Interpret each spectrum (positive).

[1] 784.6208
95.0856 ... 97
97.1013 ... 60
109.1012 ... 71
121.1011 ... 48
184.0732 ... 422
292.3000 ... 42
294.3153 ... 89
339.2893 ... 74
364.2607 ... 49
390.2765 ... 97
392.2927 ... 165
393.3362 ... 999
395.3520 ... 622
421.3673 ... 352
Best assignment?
Ion formula C45H87NO7P+; adduct and structure open. Class: Glycerophospholipids. Confidence 1.00. Observed at 64.0 min.
Peak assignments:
  m/z 95.0856 C7H11+
  m/z 97.1013 C7H13+
  m/z 109.1012 C8H13+
  m/z 121.1011 C9H13+
  m/z 184.0732 C5H15NO4P+
  m/z 292.3000 C20H38N+
  m/z 294.3153 C20H40N+
  m/z 339.2893 C21H39O3+
  m/z 364.2607 C18H39NO4P+
  m/z 393.3362 C25H45O3+
  m/z 395.3520 C25H47O3+
  m/z 421.3673 C27H49O3+

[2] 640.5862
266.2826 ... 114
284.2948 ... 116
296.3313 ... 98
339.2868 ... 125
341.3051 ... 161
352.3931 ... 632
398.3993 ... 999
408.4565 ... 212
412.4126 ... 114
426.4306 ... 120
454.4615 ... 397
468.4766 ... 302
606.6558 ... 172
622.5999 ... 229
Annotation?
Ion formula C39H78NO5+; adduct and structure open. Confidence 0.97. Observed at 64.1 min.
Peak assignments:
  m/z 266.2826 C18H36N+
  m/z 284.2948 C18H38NO+
  m/z 296.3313 C20H42N+
  m/z 341.3051 C21H41O3+
  m/z 352.3931 C24H50N+
  m/z 398.3993 C25H52NO2+
  m/z 408.4565 C28H58N+
  m/z 412.4126 C26H54NO2+
  m/z 426.4306 C27H56NO2+
  m/z 454.4615 C29H60NO2+
  m/z 468.4766 C30H62NO2+

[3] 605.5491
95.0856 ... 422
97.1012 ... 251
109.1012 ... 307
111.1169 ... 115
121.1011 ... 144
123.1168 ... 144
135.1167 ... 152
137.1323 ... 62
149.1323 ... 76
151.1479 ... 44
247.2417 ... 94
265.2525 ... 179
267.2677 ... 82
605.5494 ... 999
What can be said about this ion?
Ion C39H73O4+, likely [M+H-H2O]+ of C39H74O5; structure open. Class: Glycerolipids. Confidence 0.95. Observed at 64.1 min.
Peak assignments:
  m/z 95.0856 C7H11+
  m/z 97.1012 C7H13+
  m/z 109.1012 C8H13+
  m/z 111.1169 C8H15+
  m/z 121.1011 C9H13+
  m/z 123.1168 C9H15+
  m/z 135.1167 C10H15+
  m/z 137.1323 C10H17+
  m/z 149.1323 C11H17+
  m/z 151.1479 C11H19+
  m/z 247.2417 C18H31+
  m/z 265.2525 C18H33O+
  m/z 267.2677 C18H35O+
  m/z 605.5494 precursor

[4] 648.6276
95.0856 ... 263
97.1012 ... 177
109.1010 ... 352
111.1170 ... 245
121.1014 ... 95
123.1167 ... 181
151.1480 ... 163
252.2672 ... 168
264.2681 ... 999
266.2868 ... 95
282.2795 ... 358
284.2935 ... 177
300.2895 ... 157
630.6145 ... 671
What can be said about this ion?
ceramide; Cer 18:1;O2/24:1; C42H81NO3; [M+H]+. Observed at 64.2 min.
Peak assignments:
  m/z 95.0856 C7H11+
  m/z 97.1012 C7H13+
  m/z 109.1010 C8H13+
  m/z 111.1170 C8H15+
  m/z 121.1014 C9H13+
  m/z 123.1167 C9H15+
  m/z 151.1480 C11H19+
  m/z 252.2672 C17H34N+
  m/z 264.2681 C18H34N+
  m/z 282.2795 C18H36NO+
  m/z 284.2935 C18H38NO+
  m/z 300.2895 C18H38NO2+
  m/z 630.6145 C42H80NO2+ (H2O lost)

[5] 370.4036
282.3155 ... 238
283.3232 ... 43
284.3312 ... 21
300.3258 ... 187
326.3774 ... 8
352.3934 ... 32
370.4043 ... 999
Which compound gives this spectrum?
Ion formula C24H52NO+; adduct and structure open. Class: Organonitrogen compounds. Confidence 0.99. Observed at 64.3 min.
Peak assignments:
  m/z 282.3155 C19H40N+ (C5H12O lost)
  m/z 284.3312 C19H42N+ (C5H10O lost)
  m/z 300.3258 C19H42NO+ (C5H10 lost)
  m/z 352.3934 C24H50N+ (H2O lost)
  m/z 370.4043 precursor

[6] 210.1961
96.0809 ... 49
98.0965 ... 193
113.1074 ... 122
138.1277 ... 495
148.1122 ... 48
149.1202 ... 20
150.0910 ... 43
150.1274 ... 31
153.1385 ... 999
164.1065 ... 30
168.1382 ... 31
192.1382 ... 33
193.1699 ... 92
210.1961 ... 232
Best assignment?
Ion C12H24N3+, likely [M+H]+ of C12H23N3; structure open. Confidence 0.85. Observed at 64.4 min.
Peak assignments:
  m/z 96.0809 C6H10N+
  m/z 98.0965 C6H12N+
  m/z 113.1074 C6H13N2+ (C6H11N lost)
  m/z 138.1277 C9H16N+ (C3H8N2 lost)
  m/z 153.1385 C9H17N2+ (C3H7N lost)
  m/z 193.1699 C12H21N2+ (NH3 lost)
  m/z 210.1961 precursor

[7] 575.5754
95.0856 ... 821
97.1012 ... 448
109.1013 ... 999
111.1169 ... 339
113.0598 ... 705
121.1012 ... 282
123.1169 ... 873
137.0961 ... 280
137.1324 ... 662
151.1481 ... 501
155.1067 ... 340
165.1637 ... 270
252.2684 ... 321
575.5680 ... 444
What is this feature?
Tentative composition C39H75O2+. Confidence 0.56. Observed at 64.5 min.
Peak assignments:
  m/z 95.0856 C7H11+
  m/z 97.1012 C7H13+
  m/z 109.1013 C8H13+
  m/z 111.1169 C8H15+
  m/z 113.0598 C6H9O2+
  m/z 121.1012 C9H13+
  m/z 123.1169 C9H15+
  m/z 137.0961 C9H13O+
  m/z 137.1324 C10H17+
  m/z 151.1481 C11H19+
  m/z 155.1067 C9H15O2+
  m/z 165.1637 C12H21+

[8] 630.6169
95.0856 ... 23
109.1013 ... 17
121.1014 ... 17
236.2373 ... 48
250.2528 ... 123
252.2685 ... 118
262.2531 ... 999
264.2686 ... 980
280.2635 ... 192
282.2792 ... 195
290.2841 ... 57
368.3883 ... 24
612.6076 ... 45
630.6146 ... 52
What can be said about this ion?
[M+H-H2O]+ of Cer 42:2;O2, C42H81NO3 (rule-based lipid annotation). Observed at 64.7 min.
Peak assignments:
  m/z 236.2373 C16H30N+
  m/z 250.2528 C17H32N+
  m/z 252.2685 C17H34N+
  m/z 262.2531 C18H32N+
  m/z 264.2686 C18H34N+
  m/z 280.2635 C18H34NO+
  m/z 282.2792 C18H36NO+
  m/z 290.2841 C20H36N+
  m/z 612.6076 C42H78NO+ (H2O lost)
  m/z 630.6146 precursor

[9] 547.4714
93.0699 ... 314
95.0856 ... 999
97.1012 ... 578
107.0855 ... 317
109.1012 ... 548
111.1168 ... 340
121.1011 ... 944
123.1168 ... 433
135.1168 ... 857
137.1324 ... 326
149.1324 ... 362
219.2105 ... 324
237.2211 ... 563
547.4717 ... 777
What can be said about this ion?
Ion formula C35H63O4+; adduct and structure open. Class: Glycerolipids. Confidence 0.97. Observed at 65.0 min.
Peak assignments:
  m/z 93.0699 C7H9+
  m/z 95.0856 C7H11+
  m/z 97.1012 C7H13+
  m/z 107.0855 C8H11+
  m/z 109.1012 C8H13+
  m/z 111.1168 C8H15+
  m/z 121.1011 C9H13+
  m/z 123.1168 C9H15+
  m/z 135.1168 C10H15+
  m/z 137.1324 C10H17+
  m/z 149.1324 C11H17+
  m/z 219.2105 C16H27+
  m/z 237.2211 C16H29O+
  m/z 547.4717 precursor

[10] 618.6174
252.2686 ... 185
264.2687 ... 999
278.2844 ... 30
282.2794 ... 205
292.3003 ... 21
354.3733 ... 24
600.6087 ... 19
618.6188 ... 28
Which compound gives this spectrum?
Fragments are those of a ceramide. Mass fits Cer 18:1;O2/23:0, C41H81NO3, as [M+H-H2O]+. Double-bond positions are not determined. Observed at 65.1 min.
Peak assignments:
  m/z 252.2686 C17H34N+
  m/z 264.2687 C18H34N+
  m/z 282.2794 C18H36NO+
  m/z 618.6188 precursor

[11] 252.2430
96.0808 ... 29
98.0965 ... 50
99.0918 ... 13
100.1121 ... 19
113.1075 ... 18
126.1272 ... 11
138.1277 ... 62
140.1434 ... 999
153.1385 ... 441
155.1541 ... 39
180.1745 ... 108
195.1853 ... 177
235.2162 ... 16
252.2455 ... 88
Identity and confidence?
Ion C15H30N3+, likely [M+H]+ of C15H29N3; structure open. Confidence 0.98. Observed at 65.2 min.
Peak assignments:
  m/z 98.0965 C6H12N+
  m/z 138.1277 C9H16N+
  m/z 140.1434 C9H18N+
  m/z 153.1385 C9H17N2+ (C6H13N lost)
  m/z 180.1745 C12H22N+ (C3H8N2 lost)
  m/z 195.1853 C12H23N2+ (C3H7N lost)
  m/z 252.2455 precursor

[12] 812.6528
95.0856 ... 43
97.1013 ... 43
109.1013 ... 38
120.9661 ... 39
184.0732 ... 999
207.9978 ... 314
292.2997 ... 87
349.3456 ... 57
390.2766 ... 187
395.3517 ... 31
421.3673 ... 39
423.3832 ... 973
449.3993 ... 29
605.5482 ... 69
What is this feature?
Ion formula C47H91NO7P+; adduct and structure open. Class: Glycerophospholipids. Confidence 0.97. Observed at 65.4 min.
Peak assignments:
  m/z 95.0856 C7H11+
  m/z 97.1013 C7H13+
  m/z 184.0732 C5H15NO4P+
  m/z 292.2997 C20H38N+
  m/z 349.3456 C24H45O+
  m/z 423.3832 C27H51O3+
  m/z 605.5482 C39H73O4+

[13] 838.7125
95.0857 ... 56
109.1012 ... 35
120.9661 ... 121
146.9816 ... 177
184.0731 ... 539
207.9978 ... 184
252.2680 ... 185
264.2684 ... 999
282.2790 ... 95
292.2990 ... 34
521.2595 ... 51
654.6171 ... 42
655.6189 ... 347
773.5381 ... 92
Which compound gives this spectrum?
Level 3: HexCer 18:1;O2/26:1 | C50H95NO8 | [M+H]+. Double-bond positions are not determined. Observed at 65.4 min.
Peak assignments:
  m/z 95.0857 C7H11+
  m/z 252.2680 C17H34N+
  m/z 264.2684 C18H34N+
  m/z 282.2790 C18H36NO+
  m/z 655.6189 C41H83O5+

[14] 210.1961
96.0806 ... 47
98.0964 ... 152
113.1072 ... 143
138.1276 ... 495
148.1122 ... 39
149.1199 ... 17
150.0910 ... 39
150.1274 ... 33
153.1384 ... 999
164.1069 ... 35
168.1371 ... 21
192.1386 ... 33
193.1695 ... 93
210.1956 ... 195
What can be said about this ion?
Ion C12H24N3+, likely [M+H]+ of C12H23N3; structure open. Confidence 0.85. Observed at 65.5 min.
Peak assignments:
  m/z 96.0806 C6H10N+
  m/z 98.0964 C6H12N+
  m/z 113.1072 C6H13N2+ (C6H11N lost)
  m/z 138.1276 C9H16N+ (C3H8N2 lost)
  m/z 153.1384 C9H17N2+ (C3H7N lost)
  m/z 193.1695 C12H21N2+ (NH3 lost)
  m/z 210.1956 precursor

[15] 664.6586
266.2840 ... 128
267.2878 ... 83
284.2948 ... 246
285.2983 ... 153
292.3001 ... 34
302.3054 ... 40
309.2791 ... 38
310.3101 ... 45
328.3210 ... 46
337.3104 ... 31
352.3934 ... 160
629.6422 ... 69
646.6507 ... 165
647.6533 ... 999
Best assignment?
Ion C43H86NO3+, likely [M+H]+ of C43H85NO3; structure open. Class: Sphingolipids. Confidence 0.98. Observed at 65.7 min.
Peak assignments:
  m/z 266.2840 C18H36N+
  m/z 284.2948 C18H38NO+
  m/z 310.3101 C20H40NO+
  m/z 328.3210 C20H42NO2+
  m/z 352.3934 C24H50N+
  m/z 646.6507 C43H84NO2+ (H2O lost)

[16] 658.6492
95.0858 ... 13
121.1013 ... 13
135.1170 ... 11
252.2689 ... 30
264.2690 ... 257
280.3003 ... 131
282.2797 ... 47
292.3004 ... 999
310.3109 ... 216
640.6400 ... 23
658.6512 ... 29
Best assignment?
Ion formula C44H84NO2+; adduct and structure open. Class: Sphingolipids. Confidence 1.00. Observed at 65.8 min.
Peak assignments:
  m/z 264.2690 C18H34N+
  m/z 280.3003 C19H38N+
  m/z 282.2797 C18H36NO+
  m/z 292.3004 C20H38N+
  m/z 310.3109 C20H40NO+
  m/z 658.6512 precursor

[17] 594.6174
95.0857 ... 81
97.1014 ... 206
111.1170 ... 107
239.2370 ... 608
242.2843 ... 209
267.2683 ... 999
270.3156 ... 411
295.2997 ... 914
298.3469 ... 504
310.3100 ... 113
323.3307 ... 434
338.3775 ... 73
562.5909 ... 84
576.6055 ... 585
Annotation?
Ion C39H80NO2+, likely [M+H]+ of C39H79NO2; structure open. Confidence 0.86. Observed at 66.2 min.
Peak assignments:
  m/z 95.0857 C7H11+
  m/z 97.1014 C7H13+
  m/z 111.1170 C8H15+
  m/z 239.2370 C16H31O+
  m/z 242.2843 C16H36N+
  m/z 267.2683 C18H35O+
  m/z 270.3156 C18H40N+
  m/z 295.2997 C20H39O+
  m/z 298.3469 C20H44N+
  m/z 310.3100 C20H40NO+
  m/z 323.3307 C22H43O+
  m/z 338.3775 C23H48N+
  m/z 562.5909 C38H76NO+ (CH4O lost)
  m/z 576.6055 C39H78NO+ (H2O lost)

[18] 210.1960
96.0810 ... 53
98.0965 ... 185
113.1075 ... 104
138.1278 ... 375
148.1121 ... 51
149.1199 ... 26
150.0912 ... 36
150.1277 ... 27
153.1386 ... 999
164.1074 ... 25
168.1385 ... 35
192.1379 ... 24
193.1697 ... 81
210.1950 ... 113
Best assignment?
Ion C12H24N3+, likely [M+H]+ of C12H23N3; structure open. Confidence 0.85. Observed at 66.5 min.
Peak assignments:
  m/z 96.0810 C6H10N+
  m/z 98.0965 C6H12N+
  m/z 113.1075 C6H13N2+ (C6H11N lost)
  m/z 138.1278 C9H16N+ (C3H8N2 lost)
  m/z 153.1386 C9H17N2+ (C3H7N lost)
  m/z 193.1697 C12H21N2+ (NH3 lost)
  m/z 210.1950 precursor

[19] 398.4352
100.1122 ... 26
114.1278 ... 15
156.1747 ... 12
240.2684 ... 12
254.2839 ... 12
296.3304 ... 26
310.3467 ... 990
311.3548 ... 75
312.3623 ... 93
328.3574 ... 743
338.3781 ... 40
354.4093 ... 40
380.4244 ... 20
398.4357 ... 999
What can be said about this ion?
Ion formula C26H56NO+; adduct and structure open. Confidence 0.99. Observed at 66.6 min.
Peak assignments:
  m/z 310.3467 C21H44N+ (C5H12O lost)
  m/z 312.3623 C21H46N+ (C5H10O lost)
  m/z 328.3574 C21H46NO+ (C5H10 lost)
  m/z 338.3781 C23H48N+ (C3H8O lost)
  m/z 354.4093 C24H52N+ (C2H4O lost)
  m/z 398.4357 precursor

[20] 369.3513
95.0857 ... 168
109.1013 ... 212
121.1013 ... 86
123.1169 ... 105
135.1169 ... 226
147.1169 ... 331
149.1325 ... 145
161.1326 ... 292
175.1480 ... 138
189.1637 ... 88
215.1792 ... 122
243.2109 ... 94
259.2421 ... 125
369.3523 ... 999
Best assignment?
Ion formula C27H45+; adduct and structure open. Class: Steroids and steroid derivatives. Confidence 1.00. Observed at 67.0 min.
Peak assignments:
  m/z 95.0857 C7H11+
  m/z 109.1013 C8H13+
  m/z 121.1013 C9H13+
  m/z 123.1169 C9H15+
  m/z 135.1169 C10H15+
  m/z 147.1169 C11H15+
  m/z 149.1325 C11H17+
  m/z 161.1326 C12H17+
  m/z 175.1480 C13H19+
  m/z 189.1637 C14H21+
  m/z 215.1792 C16H23+
  m/z 243.2109 C18H27+
  m/z 259.2421 C19H31+
  m/z 369.3523 precursor

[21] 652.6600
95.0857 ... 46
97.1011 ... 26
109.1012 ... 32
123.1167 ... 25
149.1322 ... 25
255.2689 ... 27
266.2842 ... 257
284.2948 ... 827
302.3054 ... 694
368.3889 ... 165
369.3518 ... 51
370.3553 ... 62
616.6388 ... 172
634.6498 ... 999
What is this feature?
Ion C42H86NO3+, likely [M+H]+ of C42H85NO3; structure open. Class: Sphingolipids. Confidence 0.96. Observed at 67.0 min.
Peak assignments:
  m/z 95.0857 C7H11+
  m/z 266.2842 C18H36N+
  m/z 284.2948 C18H38NO+
  m/z 302.3054 C18H40NO2+
  m/z 368.3889 C24H50NO+
  m/z 616.6388 C42H82NO+ (2 H2O lost)
  m/z 634.6498 C42H84NO2+ (H2O lost)

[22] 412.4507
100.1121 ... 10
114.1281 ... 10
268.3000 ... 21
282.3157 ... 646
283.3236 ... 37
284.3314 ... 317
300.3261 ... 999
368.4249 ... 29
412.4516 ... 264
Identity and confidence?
Ion C27H58NO+, likely [M]+ of C27H58NO; structure open. Class: Organonitrogen compounds. Confidence 0.92. Observed at 67.1 min.
Peak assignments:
  m/z 282.3157 C19H40N+
  m/z 284.3314 C19H42N+
  m/z 300.3261 C19H42NO+
  m/z 412.4516 precursor

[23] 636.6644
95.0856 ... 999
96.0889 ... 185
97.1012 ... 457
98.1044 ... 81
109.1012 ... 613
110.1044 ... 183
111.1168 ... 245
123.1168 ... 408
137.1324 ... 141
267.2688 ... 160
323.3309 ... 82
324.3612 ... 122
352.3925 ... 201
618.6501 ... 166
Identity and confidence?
Ion formula C42H86NO2+; adduct and structure open. Confidence 0.93. Observed at 67.1 min.
Peak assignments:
  m/z 95.0856 C7H11+
  m/z 97.1012 C7H13+
  m/z 109.1012 C8H13+
  m/z 111.1168 C8H15+
  m/z 123.1168 C9H15+
  m/z 137.1324 C10H17+
  m/z 267.2688 C18H35O+
  m/z 323.3309 C22H43O+
  m/z 324.3612 C22H46N+
  m/z 352.3925 C24H50N+
  m/z 618.6501 C42H84NO+ (H2O lost)

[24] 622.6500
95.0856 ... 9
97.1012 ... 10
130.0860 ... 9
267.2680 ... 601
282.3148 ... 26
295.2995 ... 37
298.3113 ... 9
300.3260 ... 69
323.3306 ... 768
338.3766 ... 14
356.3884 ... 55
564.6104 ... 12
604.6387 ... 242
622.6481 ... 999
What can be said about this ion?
Tentative composition C41H84NO2+. Confidence 0.86. Observed at 67.2 min.
Peak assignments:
  m/z 267.2680 C18H35O+
  m/z 295.2995 C20H39O+
  m/z 300.3260 C19H42NO+
  m/z 323.3306 C22H43O+
  m/z 356.3884 C23H50NO+
  m/z 604.6387 C41H82NO+ (H2O lost)
  m/z 622.6481 precursor

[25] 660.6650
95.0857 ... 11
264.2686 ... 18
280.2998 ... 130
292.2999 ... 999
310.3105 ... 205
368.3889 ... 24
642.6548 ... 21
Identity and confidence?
Ion formula C44H86NO2+; adduct and structure open. Confidence 1.00. Observed at 67.3 min.
Peak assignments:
  m/z 280.2998 C19H38N+
  m/z 292.2999 C20H38N+
  m/z 310.3105 C20H40NO+

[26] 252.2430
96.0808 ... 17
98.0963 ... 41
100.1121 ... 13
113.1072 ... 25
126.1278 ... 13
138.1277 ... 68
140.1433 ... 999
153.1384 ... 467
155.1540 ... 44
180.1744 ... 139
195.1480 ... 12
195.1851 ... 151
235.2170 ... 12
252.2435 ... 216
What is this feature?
Ion C15H30N3+, likely [M+H]+ of C15H29N3; structure open. Confidence 0.98. Observed at 67.3 min.
Peak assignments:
  m/z 98.0963 C6H12N+
  m/z 138.1277 C9H16N+
  m/z 140.1433 C9H18N+
  m/z 153.1384 C9H17N2+ (C6H13N lost)
  m/z 155.1540 C9H19N2+ (C6H11N lost)
  m/z 180.1744 C12H22N+ (C3H8N2 lost)
  m/z 195.1851 C12H23N2+ (C3H7N lost)
  m/z 252.2435 precursor

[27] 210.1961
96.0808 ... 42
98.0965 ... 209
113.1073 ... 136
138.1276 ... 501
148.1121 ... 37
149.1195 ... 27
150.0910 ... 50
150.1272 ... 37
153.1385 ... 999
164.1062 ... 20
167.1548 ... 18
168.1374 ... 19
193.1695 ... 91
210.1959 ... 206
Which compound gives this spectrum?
Ion C12H24N3+, likely [M+H]+ of C12H23N3; structure open. Confidence 0.85. Observed at 67.5 min.
Peak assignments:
  m/z 96.0808 C6H10N+
  m/z 98.0965 C6H12N+
  m/z 113.1073 C6H13N2+ (C6H11N lost)
  m/z 138.1276 C9H16N+ (C3H8N2 lost)
  m/z 153.1385 C9H17N2+ (C3H7N lost)
  m/z 193.1695 C12H21N2+ (NH3 lost)
  m/z 210.1959 precursor

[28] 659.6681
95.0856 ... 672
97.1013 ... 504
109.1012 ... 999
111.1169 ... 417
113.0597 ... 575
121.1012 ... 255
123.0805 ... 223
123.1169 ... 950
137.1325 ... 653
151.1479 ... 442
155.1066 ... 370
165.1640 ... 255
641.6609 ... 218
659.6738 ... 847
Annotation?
The ion is best explained as C45H87O2+. Observed at 68.0 min.
Peak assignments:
  m/z 95.0856 C7H11+
  m/z 97.1013 C7H13+
  m/z 109.1012 C8H13+
  m/z 111.1169 C8H15+
  m/z 113.0597 C6H9O2+
  m/z 121.1012 C9H13+
  m/z 123.0805 C8H11O+
  m/z 123.1169 C9H15+
  m/z 137.1325 C10H17+
  m/z 151.1479 C11H19+
  m/z 155.1066 C9H15O2+
  m/z 165.1640 C12H21+
  m/z 641.6609 C45H85O+ (H2O lost)
  m/z 659.6738 precursor

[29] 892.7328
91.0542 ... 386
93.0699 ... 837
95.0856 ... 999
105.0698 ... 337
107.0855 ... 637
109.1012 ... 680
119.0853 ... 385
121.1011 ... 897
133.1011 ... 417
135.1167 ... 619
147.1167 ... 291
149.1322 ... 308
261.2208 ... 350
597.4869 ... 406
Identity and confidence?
Level 3: TG 54:8 | C57H94O6 | [M+NH4]+. Observed at 68.2 min.
Peak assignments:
  m/z 91.0542 C7H7+
  m/z 93.0699 C7H9+
  m/z 95.0856 C7H11+
  m/z 105.0698 C8H9+
  m/z 107.0855 C8H11+
  m/z 109.1012 C8H13+
  m/z 119.0853 C9H11+
  m/z 121.1011 C9H13+
  m/z 133.1011 C10H13+
  m/z 135.1167 C10H15+
  m/z 147.1167 C11H15+
  m/z 149.1322 C11H17+
  m/z 261.2208 C18H29O+
  m/z 597.4869 C39H65O4+

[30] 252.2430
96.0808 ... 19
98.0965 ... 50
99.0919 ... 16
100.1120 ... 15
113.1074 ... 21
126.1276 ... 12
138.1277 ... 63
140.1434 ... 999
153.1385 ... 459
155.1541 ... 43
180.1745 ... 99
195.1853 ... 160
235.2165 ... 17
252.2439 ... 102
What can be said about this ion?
Ion C15H30N3+, likely [M+H]+ of C15H29N3; structure open. Confidence 0.98. Observed at 68.3 min.
Peak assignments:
  m/z 98.0965 C6H12N+
  m/z 138.1277 C9H16N+
  m/z 140.1434 C9H18N+
  m/z 153.1385 C9H17N2+ (C6H13N lost)
  m/z 155.1541 C9H19N2+ (C6H11N lost)
  m/z 180.1745 C12H22N+ (C3H8N2 lost)
  m/z 195.1853 C12H23N2+ (C3H7N lost)
  m/z 252.2439 precursor

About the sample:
Organism or sample type: Homo sapiens
MS platform: LTQ Orbitrap Velos
Sample metadata: method: lipidomics LC-MS/MS positive mode, HSS T3 column, LTQ Orbitrap Velos; time: 24 h; material: primary human airway epithelial cells; treatment: mock infection
Title: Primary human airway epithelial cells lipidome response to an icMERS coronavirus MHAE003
